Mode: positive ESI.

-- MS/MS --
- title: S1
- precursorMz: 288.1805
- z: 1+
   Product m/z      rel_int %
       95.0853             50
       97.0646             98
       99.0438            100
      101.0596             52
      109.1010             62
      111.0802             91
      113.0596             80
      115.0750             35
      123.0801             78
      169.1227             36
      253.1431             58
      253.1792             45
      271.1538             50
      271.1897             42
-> Ion formula probably C14H26NO5+. Observed at 4.7 min. Collision energy 32.
Peaks:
  271.1538 = C14H23O5+ (loss of NH3)
  253.1431 = C14H21O4+ (loss of H2O + NH3)
  169.1227 = C10H17O2+
  115.0750 = C6H11O2+
  113.0596 = C6H9O2+
  111.0802 = C7H11O+
  109.1010 = C8H13+
  101.0596 = C5H9O2+
  99.0438 = C5H7O2+
  97.0646 = C6H9O+
  95.0853 = C7H11+

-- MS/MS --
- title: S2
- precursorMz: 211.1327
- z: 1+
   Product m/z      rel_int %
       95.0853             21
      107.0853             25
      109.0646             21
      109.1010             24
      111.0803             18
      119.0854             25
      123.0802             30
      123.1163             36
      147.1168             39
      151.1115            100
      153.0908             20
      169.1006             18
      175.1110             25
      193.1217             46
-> Ion formula C12H19O3+; adduct and structure open. Observed at 4.7 min. Collision energy 32.
Peaks:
  193.1217 = C12H17O2+ (loss of H2O)
  175.1110 = C12H15O+ (loss of 2 H2O)
  153.0908 = C9H13O2+ (loss of C3H6O)
  151.1115 = C10H15O+ (loss of C2H4O2)
  147.1168 = C11H15+ (loss of CH2O2 + H2O)
  119.0854 = C9H11+ (loss of C3H8O3)
  111.0803 = C7H11O+
  109.1010 = C8H13+
  109.0646 = C7H9O+
  107.0853 = C8H11+
  95.0853 = C7H11+

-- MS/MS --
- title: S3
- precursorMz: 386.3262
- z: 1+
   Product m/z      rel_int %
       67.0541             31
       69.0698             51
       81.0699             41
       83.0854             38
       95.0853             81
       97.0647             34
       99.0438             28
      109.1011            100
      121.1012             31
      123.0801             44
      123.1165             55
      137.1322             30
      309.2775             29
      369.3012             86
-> Ion formula C22H44NO4+; adduct and structure open. Observed at 4.7 min. Collision energy 32.
Peaks:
  369.3012 = C22H41O4+ (loss of NH3)
  309.2775 = C20H37O2+ (loss of C2H7NO2)
  137.1322 = C10H17+
  109.1011 = C8H13+
  99.0438 = C5H7O2+
  97.0647 = C6H9O+
  95.0853 = C7H11+
  83.0854 = C6H11+
  81.0699 = C6H9+
  69.0698 = C5H9+
  67.0541 = C5H7+

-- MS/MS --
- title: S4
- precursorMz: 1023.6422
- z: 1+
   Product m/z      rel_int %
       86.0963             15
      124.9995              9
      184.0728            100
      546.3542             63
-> Unknown. Observed at 4.7 min. Collision energy 32.

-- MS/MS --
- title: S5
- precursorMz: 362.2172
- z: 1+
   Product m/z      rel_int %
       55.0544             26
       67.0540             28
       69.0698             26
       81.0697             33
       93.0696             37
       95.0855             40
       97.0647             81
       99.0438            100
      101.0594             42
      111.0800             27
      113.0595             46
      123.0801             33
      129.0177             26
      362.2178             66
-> Ion formula probably C17H32NO7+. Observed at 4.7 min. Collision energy 32.
Peaks:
  362.2178 = C17H32NO7+ (precursor)
  129.0177 = C5H5O4+
  113.0595 = C6H9O2+
  111.0800 = C7H11O+
  101.0594 = C5H9O2+
  99.0438 = C5H7O2+
  97.0647 = C6H9O+
  95.0855 = C7H11+
  93.0696 = C7H9+
  81.0697 = C6H9+
  69.0698 = C5H9+
  67.0540 = C5H7+
  55.0544 = C4H7+

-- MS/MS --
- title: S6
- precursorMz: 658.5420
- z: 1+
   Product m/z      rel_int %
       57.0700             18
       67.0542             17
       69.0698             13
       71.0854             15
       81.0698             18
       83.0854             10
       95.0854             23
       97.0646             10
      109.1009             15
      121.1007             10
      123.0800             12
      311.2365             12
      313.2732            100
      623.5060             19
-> diacylglycerol; DG 16:0_22:6; C41H68O5; [M+NH4]+. Chain lengths come from the fragments; sn-positions and double-bond positions are open. Observed at 4.7 min. Collision energy 32.
Peaks:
  623.5060 = C41H67O4+ (loss of H2O + NH3)
  313.2732 = C19H37O3+
  311.2365 = C22H31O+
  109.1009 = C8H13+
  97.0646 = C6H9O+
  95.0854 = C7H11+
  83.0854 = C6H11+
  81.0698 = C6H9+
  71.0854 = C5H11+
  69.0698 = C5H9+
  67.0542 = C5H7+
  57.0700 = C4H9+

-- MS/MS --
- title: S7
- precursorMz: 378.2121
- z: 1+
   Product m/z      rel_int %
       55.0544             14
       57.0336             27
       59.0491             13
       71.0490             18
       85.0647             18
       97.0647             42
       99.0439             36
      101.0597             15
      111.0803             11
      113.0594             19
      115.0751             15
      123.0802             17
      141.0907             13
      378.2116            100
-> Ion formula C17H32NO8+; adduct and structure open. Observed at 4.7 min. Collision energy 32.
Peaks:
  378.2116 = C17H32NO8+ (precursor)
  141.0907 = C8H13O2+
  115.0751 = C6H11O2+
  113.0594 = C6H9O2+
  111.0803 = C7H11O+
  101.0597 = C5H9O2+
  99.0439 = C5H7O2+
  97.0647 = C6H9O+
  85.0647 = C5H9O+
  71.0490 = C4H7O+
  59.0491 = C3H7O+
  57.0336 = C3H5O+
  55.0544 = C4H7+
Candidates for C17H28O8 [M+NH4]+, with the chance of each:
  C(OCC(COCC1CO1)(COCC1CO1)COCC1CO1)C1CO1: 0.12
  not listed: 0.88

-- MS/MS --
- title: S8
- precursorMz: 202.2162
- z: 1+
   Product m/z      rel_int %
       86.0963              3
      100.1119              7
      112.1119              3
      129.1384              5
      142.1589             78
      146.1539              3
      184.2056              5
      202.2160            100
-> C12H28NO+; most likely C12H27NO as [M+H]+. No structure assigned. Likely class: Organonitrogen compounds. Observed at 4.7 min. Collision energy 32.
Peaks:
  202.2160 = C12H28NO+ (precursor)
  184.2056 = C12H26N+ (loss of H2O)
  142.1589 = C9H20N+ (loss of C3H8O)
  100.1119 = C6H14N+
Candidates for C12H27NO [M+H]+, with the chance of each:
  4-(dibutylamino)butan-2-ol, CCCCN(CCCC)CCC(C)O (in silico): 0.16
  not listed: 0.84

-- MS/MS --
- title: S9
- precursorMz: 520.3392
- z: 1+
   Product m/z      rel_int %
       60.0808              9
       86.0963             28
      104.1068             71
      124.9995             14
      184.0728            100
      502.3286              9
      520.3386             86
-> Lipid: LPC 18:2 (C26H50NO7P, [M+H]+). Observed at 4.7 min. Collision energy 32.
Peaks:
  520.3386 = C26H51NO7P+ (precursor)
  502.3286 = C26H49NO6P+ (loss of H2O)
  184.0728 = C5H15NO4P+
  124.9995 = C2H6O4P+
  104.1068 = C5H14NO+
  86.0963 = C5H12N+
  60.0808 = C3H10N+

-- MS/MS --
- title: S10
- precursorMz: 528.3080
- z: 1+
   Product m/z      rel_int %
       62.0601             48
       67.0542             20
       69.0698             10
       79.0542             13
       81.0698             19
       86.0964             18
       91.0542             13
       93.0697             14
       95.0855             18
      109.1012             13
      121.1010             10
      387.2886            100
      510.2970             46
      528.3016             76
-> Level 3: LPE 22:5 | C27H46NO7P | [M+H]+. Observed at 4.7 min. Collision energy 32.
Peaks:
  528.3016 = C27H47NO7P+ (precursor)
  510.2970 = C27H45NO6P+ (loss of H2O)
  387.2886 = C25H39O3+
  109.1012 = C8H13+
  95.0855 = C7H11+
  93.0697 = C7H9+
  91.0542 = C7H7+
  81.0698 = C6H9+
  79.0542 = C6H7+
  69.0698 = C5H9+
  67.0542 = C5H7+
  62.0601 = C2H8NO+

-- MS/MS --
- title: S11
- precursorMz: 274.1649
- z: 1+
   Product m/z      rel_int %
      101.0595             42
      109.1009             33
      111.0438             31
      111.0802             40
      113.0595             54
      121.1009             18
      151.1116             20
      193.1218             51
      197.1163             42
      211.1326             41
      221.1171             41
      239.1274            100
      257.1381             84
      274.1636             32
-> Ion formula C13H24NO5+; adduct and structure open. Observed at 4.7 min. Collision energy 32.
Peaks:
  274.1636 = C13H24NO5+ (precursor)
  257.1381 = C13H21O5+ (loss of NH3)
  239.1274 = C13H19O4+ (loss of H2O + NH3)
  221.1171 = C13H17O3+ (loss of 2 H2O + NH3)
  211.1326 = C12H19O3+ (loss of CH5NO2)
  197.1163 = C11H17O3+ (loss of C2H7NO2)
  193.1218 = C12H17O2+ (loss of CH7NO3)
  151.1116 = C10H15O+
  113.0595 = C6H9O2+
  111.0802 = C7H11O+
  111.0438 = C6H7O2+
  109.1009 = C8H13+
  101.0595 = C5H9O2+

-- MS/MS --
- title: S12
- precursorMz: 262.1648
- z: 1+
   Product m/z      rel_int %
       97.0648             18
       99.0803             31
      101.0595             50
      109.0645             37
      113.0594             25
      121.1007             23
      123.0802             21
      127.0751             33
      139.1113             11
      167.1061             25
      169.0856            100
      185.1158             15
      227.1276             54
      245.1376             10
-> Ion formula C12H24NO5+; adduct and structure open. Observed at 4.8 min. Collision energy 32.
Peaks:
  245.1376 = C12H21O5+ (loss of NH3)
  227.1276 = C12H19O4+ (loss of H2O + NH3)
  185.1158 = C10H17O3+ (loss of C2H7NO2)
  169.0856 = C9H13O3+ (loss of C3H11NO2)
  167.1061 = C10H15O2+ (loss of C2H9NO3)
  139.1113 = C9H15O+
  127.0751 = C7H11O2+
  113.0594 = C6H9O2+
  109.0645 = C7H9O+
  101.0595 = C5H9O2+
  99.0803 = C6H11O+
  97.0648 = C6H9O+

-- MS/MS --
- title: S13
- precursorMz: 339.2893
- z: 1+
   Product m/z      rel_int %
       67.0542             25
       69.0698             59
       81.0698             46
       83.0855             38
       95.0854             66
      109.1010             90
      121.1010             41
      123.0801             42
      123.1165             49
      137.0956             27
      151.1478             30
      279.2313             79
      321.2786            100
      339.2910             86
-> Ion formula C21H39O3+; adduct and structure open. Observed at 4.8 min. Collision energy 32.
Peaks:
  339.2910 = C21H39O3+ (precursor)
  321.2786 = C21H37O2+ (loss of H2O)
  279.2313 = C18H31O2+ (loss of C3H8O)
  151.1478 = C11H19+
  137.0956 = C9H13O+
  109.1010 = C8H13+
  95.0854 = C7H11+
  83.0855 = C6H11+
  81.0698 = C6H9+
  69.0698 = C5H9+
  67.0542 = C5H7+

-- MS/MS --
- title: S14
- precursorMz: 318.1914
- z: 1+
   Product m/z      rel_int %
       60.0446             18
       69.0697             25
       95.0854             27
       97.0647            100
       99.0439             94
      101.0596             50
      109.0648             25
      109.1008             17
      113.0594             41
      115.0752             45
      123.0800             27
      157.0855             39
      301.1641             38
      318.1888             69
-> Ion formula C15H28NO6+; adduct and structure open. Observed at 4.8 min. Collision energy 32.
Peaks:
  318.1888 = C15H28NO6+ (precursor)
  301.1641 = C15H25O6+ (loss of NH3)
  157.0855 = C8H13O3+
  115.0752 = C6H11O2+
  113.0594 = C6H9O2+
  109.1008 = C8H13+
  109.0648 = C7H9O+
  101.0596 = C5H9O2+
  99.0439 = C5H7O2+
  97.0647 = C6H9O+
  95.0854 = C7H11+
  69.0697 = C5H9+

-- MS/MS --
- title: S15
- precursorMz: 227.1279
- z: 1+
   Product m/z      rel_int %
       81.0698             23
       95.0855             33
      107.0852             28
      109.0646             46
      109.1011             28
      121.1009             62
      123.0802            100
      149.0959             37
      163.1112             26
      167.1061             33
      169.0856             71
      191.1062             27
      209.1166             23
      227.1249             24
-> Ion formula C12H19O4+; adduct and structure open. Observed at 4.8 min. Collision energy 32.
Peaks:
  227.1249 = C12H19O4+ (precursor)
  209.1166 = C12H17O3+ (loss of H2O)
  191.1062 = C12H15O2+ (loss of 2 H2O)
  169.0856 = C9H13O3+ (loss of C3H6O)
  167.1061 = C10H15O2+ (loss of C2H4O2)
  163.1112 = C11H15O+ (loss of CH2O2 + H2O)
  149.0959 = C10H13O+ (loss of C2H6O3)
  109.1011 = C8H13+
  109.0646 = C7H9O+
  107.0852 = C8H11+
  95.0855 = C7H11+
  81.0698 = C6H9+

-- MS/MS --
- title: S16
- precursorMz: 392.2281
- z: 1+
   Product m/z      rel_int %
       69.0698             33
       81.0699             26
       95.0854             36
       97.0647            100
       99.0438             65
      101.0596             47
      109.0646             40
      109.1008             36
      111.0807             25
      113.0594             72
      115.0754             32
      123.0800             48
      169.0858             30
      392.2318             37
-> C18H34NO8+; most likely C18H30O8 as [M+NH4]+. No structure assigned. Observed at 4.8 min. Collision energy 32.
Peaks:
  392.2318 = C18H34NO8+ (precursor)
  169.0858 = C9H13O3+
  115.0754 = C6H11O2+
  113.0594 = C6H9O2+
  111.0807 = C7H11O+
  109.1008 = C8H13+
  109.0646 = C7H9O+
  101.0596 = C5H9O2+
  99.0438 = C5H7O2+
  97.0647 = C6H9O+
  95.0854 = C7H11+
  81.0699 = C6H9+
  69.0698 = C5H9+

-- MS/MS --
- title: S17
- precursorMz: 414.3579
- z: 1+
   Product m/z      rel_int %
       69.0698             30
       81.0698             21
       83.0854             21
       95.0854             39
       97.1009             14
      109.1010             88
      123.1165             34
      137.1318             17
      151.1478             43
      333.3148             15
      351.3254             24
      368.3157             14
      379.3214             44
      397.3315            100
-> Ion formula C24H48NO4+; adduct and structure open. Observed at 4.8 min. Collision energy 32.
Peaks:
  397.3315 = C24H45O4+ (loss of NH3)
  379.3214 = C24H43O3+ (loss of H2O + NH3)
  368.3157 = C22H42NO3+ (loss of C2H6O)
  351.3254 = C23H43O2+ (loss of CH5NO2)
  333.3148 = C23H41O+ (loss of CH7NO3)
  151.1478 = C11H19+
  137.1318 = C10H17+
  109.1010 = C8H13+
  97.1009 = C7H13+
  95.0854 = C7H11+
  83.0854 = C6H11+
  81.0698 = C6H9+
  69.0698 = C5H9+

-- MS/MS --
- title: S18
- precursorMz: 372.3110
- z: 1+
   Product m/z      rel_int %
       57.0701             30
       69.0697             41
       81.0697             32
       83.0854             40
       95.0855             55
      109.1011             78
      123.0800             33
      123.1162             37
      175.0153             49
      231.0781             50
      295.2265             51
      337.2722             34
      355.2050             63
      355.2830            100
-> C21H42NO4+; most likely C21H38O4 as [M+NH4]+. No structure assigned. Observed at 4.8 min. Collision energy 32.
Peaks:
  355.2830 = C21H39O4+ (loss of NH3)
  337.2722 = C21H37O3+ (loss of H2O + NH3)
  295.2265 = C18H31O3+ (loss of C3H11NO)
  109.1011 = C8H13+
  95.0855 = C7H11+
  83.0854 = C6H11+
  81.0697 = C6H9+
  69.0697 = C5H9+
  57.0701 = C4H9+

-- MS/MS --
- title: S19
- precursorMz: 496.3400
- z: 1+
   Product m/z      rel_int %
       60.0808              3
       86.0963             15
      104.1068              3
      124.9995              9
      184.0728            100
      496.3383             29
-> Fragments are those of a lysophosphatidylcholine. Mass fits LPC 16:0, C24H50NO7P, as [M+H]+. Branching and the place of the chain on the backbone are not determined. Observed at 4.8 min. Collision energy 32.
Peaks:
  496.3383 = C24H51NO7P+ (precursor)
  184.0728 = C5H15NO4P+
  124.9995 = C2H6O4P+
  86.0963 = C5H12N+

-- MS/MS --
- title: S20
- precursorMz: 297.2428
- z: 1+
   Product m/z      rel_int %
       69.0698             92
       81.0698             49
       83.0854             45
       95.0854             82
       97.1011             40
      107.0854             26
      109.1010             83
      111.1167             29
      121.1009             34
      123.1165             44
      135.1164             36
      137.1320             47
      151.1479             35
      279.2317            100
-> Ion formula C18H33O3+; adduct and structure open. Observed at 4.8 min. Collision energy 32.
Peaks:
  279.2317 = C18H31O2+ (loss of H2O)
  151.1479 = C11H19+
  137.1320 = C10H17+
  135.1164 = C10H15+
  111.1167 = C8H15+
  109.1010 = C8H13+
  107.0854 = C8H11+
  97.1011 = C7H13+
  95.0854 = C7H11+
  83.0854 = C6H11+
  81.0698 = C6H9+
  69.0698 = C5H9+

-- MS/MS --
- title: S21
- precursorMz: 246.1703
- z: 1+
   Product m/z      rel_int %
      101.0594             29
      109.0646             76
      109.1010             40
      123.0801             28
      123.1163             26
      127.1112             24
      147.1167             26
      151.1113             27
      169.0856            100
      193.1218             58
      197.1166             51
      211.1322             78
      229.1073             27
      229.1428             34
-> Ion formula C12H24NO4+; adduct and structure open. Observed at 4.8 min. Collision energy 32.
Peaks:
  229.1428 = C12H21O4+ (loss of NH3)
  211.1322 = C12H19O3+ (loss of H2O + NH3)
  197.1166 = C11H17O3+ (loss of CH7NO)
  193.1218 = C12H17O2+ (loss of 2 H2O + NH3)
  169.0856 = C9H13O3+ (loss of C3H11NO)
  151.1113 = C10H15O+ (loss of C2H9NO3)
  147.1167 = C11H15+ (loss of CH9NO4)
  127.1112 = C8H15O+
  109.1010 = C8H13+
  109.0646 = C7H9O+
  101.0594 = C5H9O2+

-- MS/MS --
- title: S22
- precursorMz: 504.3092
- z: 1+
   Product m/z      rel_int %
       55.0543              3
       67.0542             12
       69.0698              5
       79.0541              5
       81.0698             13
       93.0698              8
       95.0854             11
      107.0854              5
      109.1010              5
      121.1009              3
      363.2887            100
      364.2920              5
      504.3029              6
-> Fragments are those of a lysophosphatidylethanolamine. Mass fits LPE 20:3, C25H46NO7P, as [M+H]+. Observed at 4.8 min. Collision energy 32.
Peaks:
  504.3029 = C25H47NO7P+ (precursor)
  363.2887 = C23H39O3+
  109.1010 = C8H13+
  107.0854 = C8H11+
  95.0854 = C7H11+
  93.0698 = C7H9+
  81.0698 = C6H9+
  79.0541 = C6H7+
  69.0698 = C5H9+
  67.0542 = C5H7+

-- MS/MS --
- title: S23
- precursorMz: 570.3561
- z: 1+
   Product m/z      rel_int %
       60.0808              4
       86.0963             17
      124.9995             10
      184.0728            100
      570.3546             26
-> Level 3: LPC 22:5 | C30H52NO7P | [M+H]+. Double-bond position and branching are not determined. Observed at 4.8 min. Collision energy 32.
Peaks:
  570.3546 = C30H53NO7P+ (precursor)
  184.0728 = C5H15NO4P+
  124.9995 = C2H6O4P+
  86.0963 = C5H12N+

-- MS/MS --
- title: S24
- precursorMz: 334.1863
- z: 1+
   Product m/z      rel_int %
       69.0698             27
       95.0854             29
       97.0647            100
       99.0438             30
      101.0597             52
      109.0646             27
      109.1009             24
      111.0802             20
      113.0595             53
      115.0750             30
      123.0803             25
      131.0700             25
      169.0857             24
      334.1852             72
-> Ion formula C15H28NO7+; adduct and structure open. Observed at 4.8 min. Collision energy 32.
Peaks:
  334.1852 = C15H28NO7+ (precursor)
  169.0857 = C9H13O3+
  131.0700 = C6H11O3+
  115.0750 = C6H11O2+
  113.0595 = C6H9O2+
  111.0802 = C7H11O+
  109.1009 = C8H13+
  109.0646 = C7H9O+
  101.0597 = C5H9O2+
  99.0438 = C5H7O2+
  97.0647 = C6H9O+
  95.0854 = C7H11+
  69.0698 = C5H9+

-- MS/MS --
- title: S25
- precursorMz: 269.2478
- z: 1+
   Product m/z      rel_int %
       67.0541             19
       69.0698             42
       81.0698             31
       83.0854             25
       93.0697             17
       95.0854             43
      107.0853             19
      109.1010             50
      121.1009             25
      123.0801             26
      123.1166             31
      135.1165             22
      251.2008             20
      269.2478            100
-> Ion formula C17H33O2+; adduct and structure open. Observed at 4.8 min. Collision energy 32.
Peaks:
  269.2478 = C17H33O2+ (precursor)
  135.1165 = C10H15+
  109.1010 = C8H13+
  107.0853 = C8H11+
  95.0854 = C7H11+
  93.0697 = C7H9+
  83.0854 = C6H11+
  81.0698 = C6H9+
  69.0698 = C5H9+
  67.0541 = C5H7+

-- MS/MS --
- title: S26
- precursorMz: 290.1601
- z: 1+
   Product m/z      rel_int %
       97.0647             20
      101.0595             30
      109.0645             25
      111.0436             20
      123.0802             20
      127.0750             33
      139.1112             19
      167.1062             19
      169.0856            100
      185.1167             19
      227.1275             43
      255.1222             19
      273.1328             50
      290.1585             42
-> Ion formula C13H24NO6+; adduct and structure open. Observed at 4.8 min. Collision energy 32.
Peaks:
  290.1585 = C13H24NO6+ (precursor)
  273.1328 = C13H21O6+ (loss of NH3)
  255.1222 = C13H19O5+ (loss of H2O + NH3)
  227.1275 = C12H19O4+ (loss of CH5NO2)
  185.1167 = C10H17O3+
  169.0856 = C9H13O3+
  167.1062 = C10H15O2+
  139.1112 = C9H15O+
  127.0750 = C7H11O2+
  111.0436 = C6H7O2+
  109.0645 = C7H9O+
  101.0595 = C5H9O2+
  97.0647 = C6H9O+

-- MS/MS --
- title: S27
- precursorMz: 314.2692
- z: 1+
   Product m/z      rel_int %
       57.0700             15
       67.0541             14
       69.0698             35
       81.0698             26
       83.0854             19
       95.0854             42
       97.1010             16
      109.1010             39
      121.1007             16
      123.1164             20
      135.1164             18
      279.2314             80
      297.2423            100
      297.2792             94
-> C18H36NO3+; most likely C18H32O3 as [M+NH4]+. No structure assigned. Observed at 4.8 min. Collision energy 32.
Peaks:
  297.2423 = C18H33O3+ (loss of NH3)
  279.2314 = C18H31O2+ (loss of H2O + NH3)
  135.1164 = C10H15+
  109.1010 = C8H13+
  97.1010 = C7H13+
  95.0854 = C7H11+
  83.0854 = C6H11+
  81.0698 = C6H9+
  69.0698 = C5H9+
  67.0541 = C5H7+
  57.0700 = C4H9+

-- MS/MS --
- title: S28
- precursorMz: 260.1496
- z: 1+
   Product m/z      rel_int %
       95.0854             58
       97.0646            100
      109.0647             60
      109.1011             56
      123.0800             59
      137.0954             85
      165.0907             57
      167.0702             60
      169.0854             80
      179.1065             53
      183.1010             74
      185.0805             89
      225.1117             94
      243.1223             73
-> Ion formula C12H22NO5+; adduct and structure open. Observed at 4.9 min. Collision energy 32.
Peaks:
  243.1223 = C12H19O5+ (loss of NH3)
  225.1117 = C12H17O4+ (loss of H2O + NH3)
  185.0805 = C9H13O4+ (loss of C3H9NO)
  183.1010 = C10H15O3+ (loss of C2H7NO2)
  179.1065 = C11H15O2+ (loss of CH7NO3)
  169.0854 = C9H13O3+ (loss of C3H9NO2)
  167.0702 = C9H11O3+ (loss of C3H11NO2)
  165.0907 = C10H13O2+ (loss of C2H9NO3)
  137.0954 = C9H13O+
  109.1011 = C8H13+
  109.0647 = C7H9O+
  97.0646 = C6H9O+
  95.0854 = C7H11+

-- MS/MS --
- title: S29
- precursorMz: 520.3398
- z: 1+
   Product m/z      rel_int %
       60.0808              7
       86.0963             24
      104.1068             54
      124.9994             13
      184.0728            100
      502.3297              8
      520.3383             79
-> LPC 18:2, C26H50NO7P, [M+H]+; lysophosphatidylcholine by its class-specific fragments. Observed at 4.9 min. Collision energy 32.
Peaks:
  520.3383 = C26H51NO7P+ (precursor)
  502.3297 = C26H49NO6P+ (loss of H2O)
  184.0728 = C5H15NO4P+
  124.9994 = C2H6O4P+
  104.1068 = C5H14NO+
  86.0963 = C5H12N+
  60.0808 = C3H10N+

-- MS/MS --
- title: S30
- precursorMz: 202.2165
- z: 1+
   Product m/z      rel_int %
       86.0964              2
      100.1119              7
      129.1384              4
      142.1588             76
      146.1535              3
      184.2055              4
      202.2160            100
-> C12H28NO+; most likely C12H27NO as [M+H]+. No structure assigned. Likely class: Organonitrogen compounds. Observed at 4.9 min. Collision energy 32.
Peaks:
  202.2160 = C12H28NO+ (precursor)
  184.2055 = C12H26N+ (loss of H2O)
  142.1588 = C9H20N+ (loss of C3H8O)
  100.1119 = C6H14N+
Candidates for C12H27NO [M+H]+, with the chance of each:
  4-(dibutylamino)butan-2-ol, CCCCN(CCCC)CCC(C)O (in silico): 0.16
  not listed: 0.84

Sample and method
Species: Mus musculus
MS platform: Thermo Q Exactive HF hybrid Orbitrap
This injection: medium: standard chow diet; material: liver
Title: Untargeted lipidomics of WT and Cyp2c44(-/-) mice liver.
